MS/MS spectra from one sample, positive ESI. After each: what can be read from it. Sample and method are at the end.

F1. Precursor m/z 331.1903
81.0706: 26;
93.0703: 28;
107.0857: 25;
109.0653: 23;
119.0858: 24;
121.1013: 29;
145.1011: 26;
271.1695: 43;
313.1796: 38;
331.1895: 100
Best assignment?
The ion is C20H27O4+. Observed at 9.6 min.
Fragment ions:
  81.0706: C6H9+
  93.0703: C7H9+
  107.0857: C8H11+
  109.0653: C7H9O+
  119.0858: C9H11+
  121.1013: C9H13+
  145.1011: C11H13+
  271.1695: C18H23O2+
  313.1796: C20H25O3+
  331.1895: C20H27O4+ (precursor)

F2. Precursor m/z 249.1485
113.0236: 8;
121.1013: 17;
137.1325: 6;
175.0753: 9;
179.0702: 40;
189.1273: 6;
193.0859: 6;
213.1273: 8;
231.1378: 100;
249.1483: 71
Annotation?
Likely formula C15H20O3 ([M+H]+, ion C15H21O3+). Observed at 9.7 min.
Fragment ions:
  113.0236: C5H5O3+
  121.1013: C9H13+
  137.1325: C10H17+
  175.0753: C11H11O2+
  179.0702: C10H11O3+
  189.1273: C13H17O+
  193.0859: C11H13O3+
  213.1273: C15H17O+
  231.1378: C15H19O2+
  249.1483: C15H21O3+ (precursor)

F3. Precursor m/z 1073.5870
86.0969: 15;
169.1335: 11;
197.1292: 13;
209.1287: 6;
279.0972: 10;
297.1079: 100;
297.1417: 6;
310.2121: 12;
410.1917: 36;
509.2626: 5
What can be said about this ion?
No confident match or formula. Observed at 9.8 min.

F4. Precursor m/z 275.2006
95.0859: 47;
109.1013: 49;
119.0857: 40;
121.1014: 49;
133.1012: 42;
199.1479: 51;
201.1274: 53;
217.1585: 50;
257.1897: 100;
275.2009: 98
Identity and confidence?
The ion is C18H27O2+. Observed at 10.0 min.
Fragment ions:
  95.0859: C7H11+
  109.1013: C8H13+
  119.0857: C9H11+
  121.1014: C9H13+
  133.1012: C10H13+
  199.1479: C15H19+
  201.1274: C14H17O+
  217.1585: C15H21O+
  257.1897: C18H25O+
  275.2009: C18H27O2+ (precursor)

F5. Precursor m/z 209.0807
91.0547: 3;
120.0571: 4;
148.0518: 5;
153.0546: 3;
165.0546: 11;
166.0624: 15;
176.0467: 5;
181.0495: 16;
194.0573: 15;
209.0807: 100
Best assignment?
The ion is C11H13O4+. Observed at 10.2 min.
Fragment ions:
  91.0547: C7H7+
  120.0571: C8H8O+•
  148.0518: C9H8O2+•
  153.0546: C8H9O3+
  165.0546: C9H9O3+
  166.0624: C9H10O3+•
  176.0467: C10H8O3+•
  181.0495: C9H9O4+
  194.0573: C10H10O4+•
  209.0807: C11H13O4+ (precursor)

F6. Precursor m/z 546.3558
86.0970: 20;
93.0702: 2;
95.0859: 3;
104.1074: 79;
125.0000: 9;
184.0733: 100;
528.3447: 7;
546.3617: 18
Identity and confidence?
Fragments are those of a lysophosphatidylcholine. Mass fits LPC 20:3, C28H52NO7P, as [M+H]+. Observed at 10.2 min.
Fragment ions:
  86.0970: C5H12N+
  104.1074: C5H14NO+
  125.0000: C2H6O4P+
  184.0733: C5H15NO4P+
  528.3447: C28H51NO6P+
  546.3617: C28H53NO7P+ (precursor)

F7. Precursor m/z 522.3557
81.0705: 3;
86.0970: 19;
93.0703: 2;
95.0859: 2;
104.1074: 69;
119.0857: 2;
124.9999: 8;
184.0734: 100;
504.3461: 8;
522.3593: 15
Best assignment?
Lipid: LPC 18:1 (C26H52NO7P, [M+H]+). Observed at 10.4 min.
Fragment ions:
  86.0970: C5H12N+
  104.1074: C5H14NO+
  124.9999: C2H6O4P+
  184.0734: C5H15NO4P+
  504.3461: C26H51NO6P+
  522.3593: C26H53NO7P+ (precursor)

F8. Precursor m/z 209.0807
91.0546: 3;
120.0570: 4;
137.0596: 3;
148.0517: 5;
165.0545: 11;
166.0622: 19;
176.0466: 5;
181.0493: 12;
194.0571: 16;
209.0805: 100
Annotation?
The ion is C11H13O4+. Observed at 10.4 min.
Fragment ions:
  91.0546: C7H7+
  120.0570: C8H8O+•
  137.0596: C8H9O2+
  148.0517: C9H8O2+•
  165.0545: C9H9O3+
  166.0622: C9H10O3+•
  176.0466: C10H8O3+•
  181.0493: C9H9O4+
  194.0571: C10H10O4+•
  209.0805: C11H13O4+ (precursor)

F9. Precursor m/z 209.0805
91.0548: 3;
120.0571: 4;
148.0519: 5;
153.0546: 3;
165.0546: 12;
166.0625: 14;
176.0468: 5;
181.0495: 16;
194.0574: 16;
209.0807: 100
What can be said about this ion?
The ion is C11H13O4+. Observed at 10.5 min.
Fragment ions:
  91.0548: C7H7+
  120.0571: C8H8O+•
  148.0519: C9H8O2+•
  153.0546: C8H9O3+
  165.0546: C9H9O3+
  166.0625: C9H10O3+•
  176.0468: C10H8O3+•
  181.0495: C9H9O4+
  194.0574: C10H10O4+•
  209.0807: C11H13O4+ (precursor)

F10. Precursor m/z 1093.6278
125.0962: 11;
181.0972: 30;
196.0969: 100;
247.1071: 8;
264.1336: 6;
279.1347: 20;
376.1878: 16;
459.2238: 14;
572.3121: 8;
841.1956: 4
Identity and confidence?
Not annotated. Observed at 10.5 min.

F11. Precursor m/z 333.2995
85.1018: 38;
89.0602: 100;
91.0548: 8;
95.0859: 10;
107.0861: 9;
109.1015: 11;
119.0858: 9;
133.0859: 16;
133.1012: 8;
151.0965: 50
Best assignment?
Likely formula C19H40O4 ([M+H]+, ion C19H41O4+). Class: Organooxygen compounds. Observed at 10.9 min.
Fragment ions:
  85.1018: C6H13+
  91.0548: C7H7+
  95.0859: C7H11+
  107.0861: C8H11+
  109.1015: C8H13+
  119.0858: C9H11+
  133.1012: C10H13+
  151.0965: C6H15O4+
Ranked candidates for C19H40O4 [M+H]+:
  2-[2-(2-tridecoxyethoxy)ethoxy]ethanol, CCCCCCCCCCCCCOCCOCCOCCO: 51%
  none of these: 49%

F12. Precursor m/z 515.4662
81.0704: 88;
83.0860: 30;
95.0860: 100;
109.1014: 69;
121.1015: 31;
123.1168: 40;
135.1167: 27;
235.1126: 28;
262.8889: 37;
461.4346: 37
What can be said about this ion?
Likely formula C31H62O5 ([M+H]+, ion C31H63O5+). Observed at 11.0 min.
Fragment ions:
  81.0704: C6H9+
  83.0860: C6H11+
  95.0860: C7H11+
  109.1014: C8H13+
  121.1015: C9H13+
  123.1168: C9H15+
  135.1167: C10H15+
Ranked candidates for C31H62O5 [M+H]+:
  2-[2,2,3,3-tetrakis(2-hydroxyethyl)cyclohenicosyl]ethanol, OCCC1CCCCCCCCCCCCCCCCCCC(CCO)(CCO)C1(CCO)CCO: 14%
  [2,2,3,3-tetrakis(hydroxymethyl)cyclohexacosyl]methanol, OCC1CCCCCCCCCCCCCCCCCCCCCCCC(CO)(CO)C1(CO)CO: 6%
  none of these: 80%

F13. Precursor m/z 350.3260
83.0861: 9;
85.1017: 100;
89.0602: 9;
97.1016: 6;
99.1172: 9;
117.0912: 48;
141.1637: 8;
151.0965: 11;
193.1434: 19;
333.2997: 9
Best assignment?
The ion is C19H44NO4+. Observed at 11.1 min.
Fragment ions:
  83.0861: C6H11+
  85.1017: C6H13+
  97.1016: C7H13+
  99.1172: C7H15+
  117.0912: C6H13O2+
  141.1637: C10H21+
  151.0965: C6H15O4+
  193.1434: C9H21O4+
  333.2997: C19H41O4+
Ranked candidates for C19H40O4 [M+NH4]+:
  1-[1-(1-decoxypropan-2-yloxy)propan-2-yloxy]propan-2-ol, CCCCCCCCCCOCC(C)OCC(C)OCC(C)O: 10%
  none of these: 90%

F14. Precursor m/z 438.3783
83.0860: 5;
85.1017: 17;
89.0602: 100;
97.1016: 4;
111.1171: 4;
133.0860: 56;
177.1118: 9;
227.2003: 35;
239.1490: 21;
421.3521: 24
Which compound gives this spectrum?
Likely formula C23H48O6 ([M+NH4]+, ion C23H52NO6+). Observed at 11.1 min.
Fragment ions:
  83.0860: C6H11+
  85.1017: C6H13+
  97.1016: C7H13+
  111.1171: C8H15+
  227.2003: C14H27O2+
  239.1490: C10H23O6+
  421.3521: C23H49O6+
Ranked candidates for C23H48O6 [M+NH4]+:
  2-[2-[2-[2-(2-tridecoxyethoxy)ethoxy]ethoxy]ethoxy]ethanol, CCCCCCCCCCCCCOCCOCCOCCOCCOCCO: 45%
  none of these: 55%

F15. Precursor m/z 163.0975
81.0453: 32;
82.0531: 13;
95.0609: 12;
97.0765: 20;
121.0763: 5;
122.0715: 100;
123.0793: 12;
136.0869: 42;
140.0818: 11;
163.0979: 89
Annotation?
The ion is C8H11N4+. Observed at 11.1 min.
Fragment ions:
  81.0453: C4H5N2+
  95.0609: C5H7N2+
  97.0765: C5H9N2+
  121.0763: C7H9N2+
  122.0715: C6H8N3+
  123.0793: C6H9N3+•
  136.0869: C7H10N3+
  163.0979: C8H11N4+ (precursor)

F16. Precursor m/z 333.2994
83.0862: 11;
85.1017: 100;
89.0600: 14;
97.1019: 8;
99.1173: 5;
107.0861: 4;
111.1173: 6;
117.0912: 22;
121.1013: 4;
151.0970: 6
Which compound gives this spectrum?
Likely formula C19H40O4 ([M+H]+, ion C19H41O4+). Observed at 11.1 min.
Fragment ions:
  83.0862: C6H11+
  85.1017: C6H13+
  97.1019: C7H13+
  99.1173: C7H15+
  107.0861: C8H11+
  111.1173: C8H15+
  117.0912: C6H13O2+
  121.1013: C9H13+
  151.0970: C6H15O4+
Ranked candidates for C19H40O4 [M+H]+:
  1-[1-(1-decoxypropan-2-yloxy)propan-2-yloxy]propan-2-ol, CCCCCCCCCCOCC(C)OCC(C)OCC(C)O: 26%
  2-[2-(2-tridecoxyethoxy)ethoxy]ethanol, CCCCCCCCCCCCCOCCOCCOCCO: 11%
  CC(CO)OCC(C)OCC(C)OC(C)(C)C(C)CC(C)(C)C: 3%
  none of these: 60%

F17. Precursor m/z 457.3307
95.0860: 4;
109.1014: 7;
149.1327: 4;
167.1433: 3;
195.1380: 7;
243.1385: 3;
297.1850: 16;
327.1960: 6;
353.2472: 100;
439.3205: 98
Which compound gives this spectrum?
The ion is C29H45O4+. Observed at 11.1 min.
Fragment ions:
  109.1014: C8H13+
  195.1380: C12H19O2+
  297.1850: C20H25O2+
  327.1960: C21H27O3+
  353.2472: C24H33O2+
  439.3205: C29H43O3+

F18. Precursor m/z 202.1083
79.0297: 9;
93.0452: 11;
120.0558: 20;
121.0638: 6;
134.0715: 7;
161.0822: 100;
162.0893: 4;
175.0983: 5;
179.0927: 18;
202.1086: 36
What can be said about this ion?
The ion is C10H12N5+. Observed at 11.1 min.
Fragment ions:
  79.0297: C4H3N2+
  93.0452: C5H5N2+
  120.0558: C6H6N3+
  134.0715: C7H8N3+
  161.0822: C8H9N4+
  175.0983: C9H11N4+
  202.1086: C10H12N5+ (precursor)

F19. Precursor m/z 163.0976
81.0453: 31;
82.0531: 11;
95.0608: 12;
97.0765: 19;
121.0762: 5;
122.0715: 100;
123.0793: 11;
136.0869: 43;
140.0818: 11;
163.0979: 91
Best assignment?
The ion is C8H11N4+. Observed at 11.2 min.
Fragment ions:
  81.0453: C4H5N2+
  95.0608: C5H7N2+
  97.0765: C5H9N2+
  121.0762: C7H9N2+
  122.0715: C6H8N3+
  123.0793: C6H9N3+•
  136.0869: C7H10N3+
  163.0979: C8H11N4+ (precursor)

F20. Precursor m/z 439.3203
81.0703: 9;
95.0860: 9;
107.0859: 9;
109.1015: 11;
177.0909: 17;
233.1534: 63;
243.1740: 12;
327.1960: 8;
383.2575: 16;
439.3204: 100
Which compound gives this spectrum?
The ion is C29H43O3+. Observed at 11.2 min.
Fragment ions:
  81.0703: C6H9+
  95.0860: C7H11+
  107.0859: C8H11+
  109.1015: C8H13+
  177.0909: C11H13O2+
  233.1534: C15H21O2+
  243.1740: C17H23O+
  327.1960: C21H27O3+
  439.3204: C29H43O3+ (precursor)

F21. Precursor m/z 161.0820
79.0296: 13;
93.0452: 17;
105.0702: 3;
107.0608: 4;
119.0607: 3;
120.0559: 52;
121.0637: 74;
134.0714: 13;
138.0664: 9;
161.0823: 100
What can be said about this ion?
The ion is C8H9N4+. Observed at 11.3 min.
Fragment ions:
  79.0296: C4H3N2+
  93.0452: C5H5N2+
  107.0608: C6H7N2+
  119.0607: C7H7N2+
  120.0559: C6H6N3+
  121.0637: C6H7N3+•
  134.0714: C7H8N3+
  161.0823: C8H9N4+ (precursor)

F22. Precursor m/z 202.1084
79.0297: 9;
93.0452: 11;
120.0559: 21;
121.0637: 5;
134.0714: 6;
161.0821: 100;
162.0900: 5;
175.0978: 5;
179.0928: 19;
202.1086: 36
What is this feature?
The ion is C10H12N5+. Observed at 11.3 min.
Fragment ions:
  79.0297: C4H3N2+
  93.0452: C5H5N2+
  120.0559: C6H6N3+
  134.0714: C7H8N3+
  161.0821: C8H9N4+
  175.0978: C9H11N4+
  202.1086: C10H12N5+ (precursor)

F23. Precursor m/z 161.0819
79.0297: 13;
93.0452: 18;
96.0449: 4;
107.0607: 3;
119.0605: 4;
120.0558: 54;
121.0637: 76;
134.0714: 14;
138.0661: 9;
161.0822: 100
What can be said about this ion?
The ion is C8H9N4+. Observed at 11.4 min.
Fragment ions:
  79.0297: C4H3N2+
  93.0452: C5H5N2+
  107.0607: C6H7N2+
  119.0605: C7H7N2+
  120.0558: C6H6N3+
  121.0637: C6H7N3+•
  134.0714: C7H8N3+
  161.0822: C8H9N4+ (precursor)

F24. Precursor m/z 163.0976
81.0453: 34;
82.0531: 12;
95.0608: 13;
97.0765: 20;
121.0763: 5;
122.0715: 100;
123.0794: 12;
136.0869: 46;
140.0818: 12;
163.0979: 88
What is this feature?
The ion is C8H11N4+. Observed at 11.4 min.
Fragment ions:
  81.0453: C4H5N2+
  95.0608: C5H7N2+
  97.0765: C5H9N2+
  121.0763: C7H9N2+
  122.0715: C6H8N3+
  123.0794: C6H9N3+•
  136.0869: C7H10N3+
  163.0979: C8H11N4+ (precursor)

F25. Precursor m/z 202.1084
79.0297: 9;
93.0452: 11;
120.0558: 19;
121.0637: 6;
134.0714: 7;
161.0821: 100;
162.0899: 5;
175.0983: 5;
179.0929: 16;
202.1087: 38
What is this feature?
The ion is C10H12N5+. Observed at 11.5 min.
Fragment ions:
  79.0297: C4H3N2+
  93.0452: C5H5N2+
  120.0558: C6H6N3+
  134.0714: C7H8N3+
  161.0821: C8H9N4+
  175.0983: C9H11N4+
  202.1087: C10H12N5+ (precursor)

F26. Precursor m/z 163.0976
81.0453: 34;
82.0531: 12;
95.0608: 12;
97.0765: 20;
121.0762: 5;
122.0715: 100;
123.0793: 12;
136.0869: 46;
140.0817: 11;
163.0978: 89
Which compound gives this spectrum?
The ion is C8H11N4+. Observed at 11.5 min.
Fragment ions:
  81.0453: C4H5N2+
  95.0608: C5H7N2+
  97.0765: C5H9N2+
  121.0762: C7H9N2+
  122.0715: C6H8N3+
  123.0793: C6H9N3+•
  136.0869: C7H10N3+
  163.0978: C8H11N4+ (precursor)

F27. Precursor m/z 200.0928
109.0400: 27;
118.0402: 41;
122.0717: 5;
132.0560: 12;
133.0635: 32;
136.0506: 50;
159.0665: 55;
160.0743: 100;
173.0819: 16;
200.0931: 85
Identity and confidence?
The ion is C10H10N5+. Observed at 11.5 min.
Fragment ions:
  118.0402: C6H4N3+
  122.0717: C6H8N3+
  132.0560: C7H6N3+
  133.0635: C7H7N3+•
  159.0665: C8H7N4+
  160.0743: C8H8N4+•
  173.0819: C9H9N4+
  200.0931: C10H10N5+ (precursor)

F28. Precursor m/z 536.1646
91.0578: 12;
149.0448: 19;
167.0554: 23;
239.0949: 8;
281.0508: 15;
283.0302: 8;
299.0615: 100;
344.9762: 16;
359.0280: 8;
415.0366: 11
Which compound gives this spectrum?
Unassigned. Observed at 11.5 min.

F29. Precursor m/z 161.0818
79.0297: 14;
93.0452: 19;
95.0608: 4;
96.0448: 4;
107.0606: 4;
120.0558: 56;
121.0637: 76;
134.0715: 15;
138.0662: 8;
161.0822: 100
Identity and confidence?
The ion is C8H9N4+. Observed at 11.6 min.
Fragment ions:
  79.0297: C4H3N2+
  93.0452: C5H5N2+
  95.0608: C5H7N2+
  107.0606: C6H7N2+
  120.0558: C6H6N3+
  121.0637: C6H7N3+•
  134.0715: C7H8N3+
  161.0822: C8H9N4+ (precursor)

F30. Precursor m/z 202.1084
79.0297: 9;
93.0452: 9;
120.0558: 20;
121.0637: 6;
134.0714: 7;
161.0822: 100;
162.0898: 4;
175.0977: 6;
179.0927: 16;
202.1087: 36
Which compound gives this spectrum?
The ion is C10H12N5+. Observed at 11.6 min.
Fragment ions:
  79.0297: C4H3N2+
  93.0452: C5H5N2+
  120.0558: C6H6N3+
  134.0714: C7H8N3+
  161.0822: C8H9N4+
  175.0977: C9H11N4+
  202.1087: C10H12N5+ (precursor)

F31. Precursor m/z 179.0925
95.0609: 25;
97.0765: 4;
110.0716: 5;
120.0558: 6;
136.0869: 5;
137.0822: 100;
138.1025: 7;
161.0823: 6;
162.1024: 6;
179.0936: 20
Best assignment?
The ion is C8H11N4O+. Observed at 11.6 min.
Fragment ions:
  95.0609: C5H7N2+
  97.0765: C5H9N2+
  110.0716: C5H8N3+
  120.0558: C6H6N3+
  136.0869: C7H10N3+
  137.0822: C6H9N4+
  161.0823: C8H9N4+
  179.0936: C8H11N4O+ (precursor)

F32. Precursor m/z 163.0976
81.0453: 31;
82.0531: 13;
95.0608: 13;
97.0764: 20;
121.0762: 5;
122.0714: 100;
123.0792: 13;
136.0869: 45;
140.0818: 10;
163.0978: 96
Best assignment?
The ion is C8H11N4+. Observed at 11.6 min.
Fragment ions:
  81.0453: C4H5N2+
  95.0608: C5H7N2+
  97.0764: C5H9N2+
  121.0762: C7H9N2+
  122.0714: C6H8N3+
  123.0792: C6H9N3+•
  136.0869: C7H10N3+
  163.0978: C8H11N4+ (precursor)

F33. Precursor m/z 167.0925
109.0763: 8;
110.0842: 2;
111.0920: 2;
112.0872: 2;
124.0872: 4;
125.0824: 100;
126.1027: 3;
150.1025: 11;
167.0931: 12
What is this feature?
Likely formula C7H10N4O ([M+H]+, ion C7H11N4O+). Observed at 11.6 min.
Fragment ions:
  109.0763: C6H9N2+
  125.0824: C5H9N4+
  167.0931: C7H11N4O+ (precursor)
Ranked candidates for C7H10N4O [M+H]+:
  CC(=O)Nc1nc(C)nc(C)n1 (in silico): 9%
  CC(=O)Nc1nnc(C)c(C)n1 (in silico): 5%
  N-(4-amino-2-methylpyrimidin-5-yl)acetamide, CC(=O)Nc1cnc(C)nc1N: 4%
  none of these: 82%

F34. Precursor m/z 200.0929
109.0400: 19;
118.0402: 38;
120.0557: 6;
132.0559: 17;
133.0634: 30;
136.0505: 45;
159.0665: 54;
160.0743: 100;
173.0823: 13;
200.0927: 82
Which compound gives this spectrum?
The ion is C10H10N5+. Observed at 11.6 min.
Fragment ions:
  118.0402: C6H4N3+
  120.0557: C6H6N3+
  132.0559: C7H6N3+
  133.0634: C7H7N3+•
  159.0665: C8H7N4+
  160.0743: C8H8N4+•
  173.0823: C9H9N4+
  200.0927: C10H10N5+ (precursor)

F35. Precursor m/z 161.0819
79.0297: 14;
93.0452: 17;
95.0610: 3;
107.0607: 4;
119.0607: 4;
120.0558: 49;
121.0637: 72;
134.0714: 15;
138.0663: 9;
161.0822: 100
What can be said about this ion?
The ion is C8H9N4+. Observed at 11.7 min.
Fragment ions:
  79.0297: C4H3N2+
  93.0452: C5H5N2+
  95.0610: C5H7N2+
  107.0607: C6H7N2+
  119.0607: C7H7N2+
  120.0558: C6H6N3+
  121.0637: C6H7N3+•
  134.0714: C7H8N3+
  161.0822: C8H9N4+ (precursor)

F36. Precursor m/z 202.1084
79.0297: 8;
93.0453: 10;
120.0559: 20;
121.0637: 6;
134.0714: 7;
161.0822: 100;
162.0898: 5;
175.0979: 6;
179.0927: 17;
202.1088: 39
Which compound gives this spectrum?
The ion is C10H12N5+. Observed at 11.7 min.
Fragment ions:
  79.0297: C4H3N2+
  93.0453: C5H5N2+
  120.0559: C6H6N3+
  134.0714: C7H8N3+
  161.0822: C8H9N4+
  175.0979: C9H11N4+
  202.1088: C10H12N5+ (precursor)

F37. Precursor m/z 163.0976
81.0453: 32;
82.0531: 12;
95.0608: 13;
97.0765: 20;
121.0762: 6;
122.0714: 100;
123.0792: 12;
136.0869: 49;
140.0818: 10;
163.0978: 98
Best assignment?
The ion is C8H11N4+. Observed at 11.7 min.
Fragment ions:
  81.0453: C4H5N2+
  95.0608: C5H7N2+
  97.0765: C5H9N2+
  121.0762: C7H9N2+
  122.0714: C6H8N3+
  123.0792: C6H9N3+•
  136.0869: C7H10N3+
  163.0978: C8H11N4+ (precursor)

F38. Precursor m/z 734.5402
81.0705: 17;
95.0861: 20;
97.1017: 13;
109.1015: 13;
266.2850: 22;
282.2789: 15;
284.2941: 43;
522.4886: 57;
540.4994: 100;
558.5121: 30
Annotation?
Likely formula C39H75NO11 ([M+H]+, ion C39H76NO11+). Observed at 11.7 min.
Fragment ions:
  81.0705: C6H9+
  95.0861: C7H11+
  97.1017: C7H13+
  109.1015: C8H13+
  266.2850: C18H36N+
  282.2789: C18H36NO+
  522.4886: C33H64NO3+
  540.4994: C33H66NO4+
  558.5121: C33H68NO5+

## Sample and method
Source given for the study: environmental samples
MS platform: Q Exactive
Study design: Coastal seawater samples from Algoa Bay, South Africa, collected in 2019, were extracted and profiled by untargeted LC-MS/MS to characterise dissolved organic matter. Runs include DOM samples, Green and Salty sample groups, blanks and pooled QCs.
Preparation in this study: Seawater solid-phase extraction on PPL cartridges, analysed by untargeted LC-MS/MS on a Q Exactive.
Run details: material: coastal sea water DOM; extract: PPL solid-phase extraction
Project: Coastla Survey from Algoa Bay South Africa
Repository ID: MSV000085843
